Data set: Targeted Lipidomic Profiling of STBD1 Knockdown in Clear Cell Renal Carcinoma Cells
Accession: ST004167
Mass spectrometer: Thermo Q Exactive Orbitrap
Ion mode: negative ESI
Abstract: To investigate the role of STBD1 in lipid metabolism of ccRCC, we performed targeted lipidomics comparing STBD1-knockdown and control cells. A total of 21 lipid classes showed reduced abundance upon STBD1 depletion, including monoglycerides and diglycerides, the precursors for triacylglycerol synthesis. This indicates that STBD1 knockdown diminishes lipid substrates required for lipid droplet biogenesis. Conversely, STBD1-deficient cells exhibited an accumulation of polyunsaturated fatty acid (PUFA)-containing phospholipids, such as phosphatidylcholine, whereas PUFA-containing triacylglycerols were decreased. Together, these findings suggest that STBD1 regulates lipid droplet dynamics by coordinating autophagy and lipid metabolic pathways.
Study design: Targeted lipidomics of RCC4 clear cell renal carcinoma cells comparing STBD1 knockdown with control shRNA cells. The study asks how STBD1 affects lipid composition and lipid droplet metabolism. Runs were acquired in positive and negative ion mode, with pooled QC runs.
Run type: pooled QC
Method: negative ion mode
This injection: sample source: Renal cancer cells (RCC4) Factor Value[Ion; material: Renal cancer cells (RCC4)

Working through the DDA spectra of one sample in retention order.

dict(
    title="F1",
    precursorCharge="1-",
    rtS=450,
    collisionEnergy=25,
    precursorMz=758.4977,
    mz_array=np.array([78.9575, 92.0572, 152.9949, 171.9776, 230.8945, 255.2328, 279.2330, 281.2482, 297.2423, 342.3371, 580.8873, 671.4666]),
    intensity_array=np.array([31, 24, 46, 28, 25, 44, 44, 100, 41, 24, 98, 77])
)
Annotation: Lipid: PS 16:0_18:2 (C40H74NO10P, [M-H]-). Double-bond positions are not determined.
Peaks:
- 152.9949: C3H6O5P-
- 255.2328: C16H31O2-
- 279.2330: C18H31O2-
- 281.2482: C18H33O2-
- 342.3371: C21H44NO2-
- 671.4666: C37H68O8P- (C3H5NO2 lost)

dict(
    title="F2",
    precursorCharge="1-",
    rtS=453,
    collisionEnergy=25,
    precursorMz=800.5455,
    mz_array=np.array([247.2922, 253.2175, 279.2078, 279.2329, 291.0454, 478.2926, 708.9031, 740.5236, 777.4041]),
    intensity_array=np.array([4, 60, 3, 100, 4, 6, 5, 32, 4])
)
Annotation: [M+HCOO]- of PC 16:1_18:2, C42H78NO8P (rule-based lipid annotation).
Peaks:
- 253.2175: C16H29O2-
- 279.2329: C18H31O2-
- 478.2926: C23H45NO7P-
- 740.5236: C41H75NO8P- (C2H4O2 lost)

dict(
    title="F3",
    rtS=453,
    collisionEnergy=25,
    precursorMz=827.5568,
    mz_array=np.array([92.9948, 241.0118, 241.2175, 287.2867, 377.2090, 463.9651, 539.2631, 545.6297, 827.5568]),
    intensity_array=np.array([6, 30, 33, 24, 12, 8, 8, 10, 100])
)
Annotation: Not annotated.

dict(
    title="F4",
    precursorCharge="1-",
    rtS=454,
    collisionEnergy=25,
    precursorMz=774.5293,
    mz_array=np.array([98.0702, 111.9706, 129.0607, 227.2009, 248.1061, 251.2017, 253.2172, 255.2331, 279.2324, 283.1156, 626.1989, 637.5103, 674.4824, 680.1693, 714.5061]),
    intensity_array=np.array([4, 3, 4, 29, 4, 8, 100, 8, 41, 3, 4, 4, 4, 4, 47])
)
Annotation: [M+HCOO]- of PC 16:1_16:1, C40H76NO8P (rule-based lipid annotation).
Peaks:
- 227.2009: C14H27O2-
- 248.1061: C10H19NO4P-
- 251.2017: C16H27O2-
- 253.2172: C16H29O2-
- 255.2331: C16H31O2-
- 279.2324: C18H31O2-
- 714.5061: C39H73NO8P- (C2H4O2 lost)

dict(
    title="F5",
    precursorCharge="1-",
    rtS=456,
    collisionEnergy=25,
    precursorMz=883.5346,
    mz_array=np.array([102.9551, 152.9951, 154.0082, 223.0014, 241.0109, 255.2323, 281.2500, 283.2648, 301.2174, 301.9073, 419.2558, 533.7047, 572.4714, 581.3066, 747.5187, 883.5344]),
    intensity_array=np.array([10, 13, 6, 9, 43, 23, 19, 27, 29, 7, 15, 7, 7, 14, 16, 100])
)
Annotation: Fragments are those of a phosphatidylinositol. Mass fits PI 18:0_20:5, C47H81O13P, as [M-H]-.
Peaks:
- 152.9951: C3H6O5P-
- 223.0014: C6H8O7P-
- 241.0109: C6H10O8P-
- 255.2323: C16H31O2-
- 283.2648: C18H35O2-
- 301.2174: C20H29O2-
- 419.2558: C21H40O6P-
- 747.5187: C40H76O10P- (C7H4O3 lost)
- 883.5344: precursor

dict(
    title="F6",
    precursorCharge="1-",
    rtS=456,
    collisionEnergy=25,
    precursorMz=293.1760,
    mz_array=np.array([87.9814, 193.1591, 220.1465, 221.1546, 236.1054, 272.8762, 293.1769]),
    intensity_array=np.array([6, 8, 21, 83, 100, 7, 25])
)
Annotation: Composition C17H25O4-; not identified further.
Peaks:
- 193.1591: C13H21O- (C4H4O3 lost)
- 220.1465: C14H20O2-•
- 221.1546: C14H21O2- (C3H4O2 lost)
- 236.1054: C13H16O4-•
- 293.1769: precursor

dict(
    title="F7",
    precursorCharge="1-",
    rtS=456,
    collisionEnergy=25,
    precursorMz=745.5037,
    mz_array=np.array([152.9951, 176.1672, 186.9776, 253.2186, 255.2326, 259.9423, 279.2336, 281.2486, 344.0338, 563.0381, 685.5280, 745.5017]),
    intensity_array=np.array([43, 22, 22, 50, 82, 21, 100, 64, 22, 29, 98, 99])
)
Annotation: [M-H]- of PG 34:2, C40H75O10P (rule-based lipid annotation).
Peaks:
- 152.9951: C3H6O5P-
- 255.2326: C16H31O2-
- 279.2336: C18H31O2-
- 281.2486: C18H33O2-
- 745.5017: precursor

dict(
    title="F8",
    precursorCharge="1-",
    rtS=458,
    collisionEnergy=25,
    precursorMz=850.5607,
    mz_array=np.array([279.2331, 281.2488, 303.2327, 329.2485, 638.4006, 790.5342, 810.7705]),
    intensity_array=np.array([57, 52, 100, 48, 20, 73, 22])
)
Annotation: Ion C47H81NO10P-, likely [M+HCOO]- of C46H80NO8P; structure open. Class: Glycerophospholipids.
Peaks:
- 279.2331: C18H31O2-
- 281.2488: C18H33O2-
- 303.2327: C20H31O2-
- 329.2485: C22H33O2-

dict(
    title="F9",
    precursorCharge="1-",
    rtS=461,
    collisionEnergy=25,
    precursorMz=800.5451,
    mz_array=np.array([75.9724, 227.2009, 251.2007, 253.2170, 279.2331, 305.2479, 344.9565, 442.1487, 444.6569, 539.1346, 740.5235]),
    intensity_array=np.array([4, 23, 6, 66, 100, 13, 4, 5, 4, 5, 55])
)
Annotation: Head-group and chain ions give phosphatidylcholine: PC 16:1_18:2, C42H78NO8P, [M+HCOO]-.
Peaks:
- 227.2009: C14H27O2-
- 251.2007: C16H27O2-
- 253.2170: C16H29O2-
- 279.2331: C18H31O2-
- 305.2479: C20H33O2-
- 740.5235: C41H75NO8P- (C2H4O2 lost)

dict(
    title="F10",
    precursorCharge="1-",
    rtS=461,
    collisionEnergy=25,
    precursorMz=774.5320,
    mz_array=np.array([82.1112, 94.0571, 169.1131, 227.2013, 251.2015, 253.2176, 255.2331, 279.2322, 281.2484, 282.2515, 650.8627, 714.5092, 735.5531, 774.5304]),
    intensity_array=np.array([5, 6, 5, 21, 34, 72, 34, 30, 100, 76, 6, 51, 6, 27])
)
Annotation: PC 32:2, C40H76NO8P, [M+HCOO]-; phosphatidylcholine by its class-specific fragments.
Peaks:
- 227.2013: C14H27O2-
- 251.2015: C16H27O2-
- 253.2176: C16H29O2-
- 255.2331: C16H31O2-
- 279.2322: C18H31O2-
- 281.2484: C18H33O2-
- 714.5092: C39H73NO8P- (C2H4O2 lost)
- 774.5304: precursor

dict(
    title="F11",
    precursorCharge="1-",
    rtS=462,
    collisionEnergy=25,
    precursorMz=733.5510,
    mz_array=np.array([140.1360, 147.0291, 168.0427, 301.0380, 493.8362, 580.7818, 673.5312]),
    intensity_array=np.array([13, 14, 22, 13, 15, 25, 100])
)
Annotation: Level 3: SM 33:1;O2 | C38H77N2O6P | [M+HCOO]-.
Peaks:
- 147.0291: C5H7O5-
- 168.0427: C4H11NO4P-

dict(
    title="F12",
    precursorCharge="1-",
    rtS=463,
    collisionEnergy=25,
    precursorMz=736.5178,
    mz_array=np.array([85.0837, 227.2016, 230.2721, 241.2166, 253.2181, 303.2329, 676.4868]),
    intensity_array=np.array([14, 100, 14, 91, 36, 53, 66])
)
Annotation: Unassigned.

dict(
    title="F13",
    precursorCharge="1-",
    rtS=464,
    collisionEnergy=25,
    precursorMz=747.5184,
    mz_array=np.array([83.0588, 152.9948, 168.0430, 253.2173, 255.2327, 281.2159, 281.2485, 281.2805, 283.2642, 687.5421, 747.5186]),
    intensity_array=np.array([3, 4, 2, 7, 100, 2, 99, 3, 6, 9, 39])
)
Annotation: [M-H]- of PG 16:0_18:1, C40H77O10P (rule-based lipid annotation). Double-bond positions are not determined.
Peaks:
- 152.9948: C3H6O5P-
- 253.2173: C16H29O2-
- 255.2327: C16H31O2-
- 281.2485: C18H33O2-
- 283.2642: C18H35O2-
- 747.5186: precursor

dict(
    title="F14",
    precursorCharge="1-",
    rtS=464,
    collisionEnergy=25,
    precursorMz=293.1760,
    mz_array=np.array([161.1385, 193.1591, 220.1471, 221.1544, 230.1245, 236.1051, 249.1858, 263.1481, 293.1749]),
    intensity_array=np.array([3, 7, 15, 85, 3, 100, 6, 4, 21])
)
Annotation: Composition C17H25O4-; not identified further.
Peaks:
- 193.1591: C13H21O- (C4H4O3 lost)
- 220.1471: C14H20O2-•
- 221.1544: C14H21O2- (C3H4O2 lost)
- 236.1051: C13H16O4-•
- 249.1858: C16H25O2- (CO2 lost)
- 293.1749: precursor

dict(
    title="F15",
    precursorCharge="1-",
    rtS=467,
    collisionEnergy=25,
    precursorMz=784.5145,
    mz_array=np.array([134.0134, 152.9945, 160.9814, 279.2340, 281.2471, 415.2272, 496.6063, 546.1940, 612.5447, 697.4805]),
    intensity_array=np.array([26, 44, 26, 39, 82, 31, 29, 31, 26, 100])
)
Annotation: Level 3: PS 18:1_18:2 | C42H76NO10P | [M-H]-.
Peaks:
- 415.2272: C28H31O3-
- 697.4805: C39H70O8P- (C3H5NO2 lost)

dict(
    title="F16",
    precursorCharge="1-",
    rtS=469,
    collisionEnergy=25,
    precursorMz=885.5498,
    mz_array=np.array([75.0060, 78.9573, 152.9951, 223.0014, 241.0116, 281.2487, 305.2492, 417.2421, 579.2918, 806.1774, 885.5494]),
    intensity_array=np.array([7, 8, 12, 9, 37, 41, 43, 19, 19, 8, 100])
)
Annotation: phosphatidylinositol; PI 18:1_20:3; C47H83O13P; [M-H]-.
Peaks:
- 152.9951: C3H6O5P-
- 223.0014: C6H8O7P-
- 241.0116: C6H10O8P-
- 281.2487: C18H33O2-
- 305.2492: C20H33O2-
- 417.2421: C21H38O6P-
- 885.5494: precursor

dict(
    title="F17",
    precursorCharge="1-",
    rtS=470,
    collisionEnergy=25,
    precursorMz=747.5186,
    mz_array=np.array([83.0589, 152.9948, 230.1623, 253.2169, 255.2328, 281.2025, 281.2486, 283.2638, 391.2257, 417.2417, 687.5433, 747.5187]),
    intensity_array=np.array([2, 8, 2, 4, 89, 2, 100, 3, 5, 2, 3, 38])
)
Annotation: phosphatidylglycerol (or its isomer BMP); PG 16:0_18:1; C40H77O10P; [M-H]-. Double-bond positions are not determined.
Peaks:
- 253.2169: C16H29O2-
- 255.2328: C16H31O2-
- 281.2486: C18H33O2-
- 391.2257: C19H36O6P-
- 747.5187: precursor

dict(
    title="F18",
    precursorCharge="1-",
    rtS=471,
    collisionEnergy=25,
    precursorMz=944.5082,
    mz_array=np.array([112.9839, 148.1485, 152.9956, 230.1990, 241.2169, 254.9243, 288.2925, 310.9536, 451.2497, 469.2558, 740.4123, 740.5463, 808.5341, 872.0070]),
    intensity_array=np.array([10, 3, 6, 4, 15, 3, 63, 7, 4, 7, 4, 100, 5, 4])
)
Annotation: No confident match or formula.

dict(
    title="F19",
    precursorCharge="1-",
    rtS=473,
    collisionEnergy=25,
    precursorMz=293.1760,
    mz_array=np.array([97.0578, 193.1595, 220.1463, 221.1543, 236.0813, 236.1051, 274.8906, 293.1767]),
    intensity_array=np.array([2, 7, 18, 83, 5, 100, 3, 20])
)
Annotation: Composition C17H25O4-; not identified further.
Peaks:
- 193.1595: C13H21O- (C4H4O3 lost)
- 220.1463: C14H20O2-•
- 221.1543: C14H21O2- (C3H4O2 lost)
- 236.1051: C13H16O4-•
- 293.1767: precursor

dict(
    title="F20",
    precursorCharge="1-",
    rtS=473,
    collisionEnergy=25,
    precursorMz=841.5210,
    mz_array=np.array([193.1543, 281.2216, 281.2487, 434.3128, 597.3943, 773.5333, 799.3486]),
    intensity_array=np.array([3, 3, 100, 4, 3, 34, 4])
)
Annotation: Tentative composition C43H79NaO12P-.
Peaks:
- 281.2487: C18H33O2-
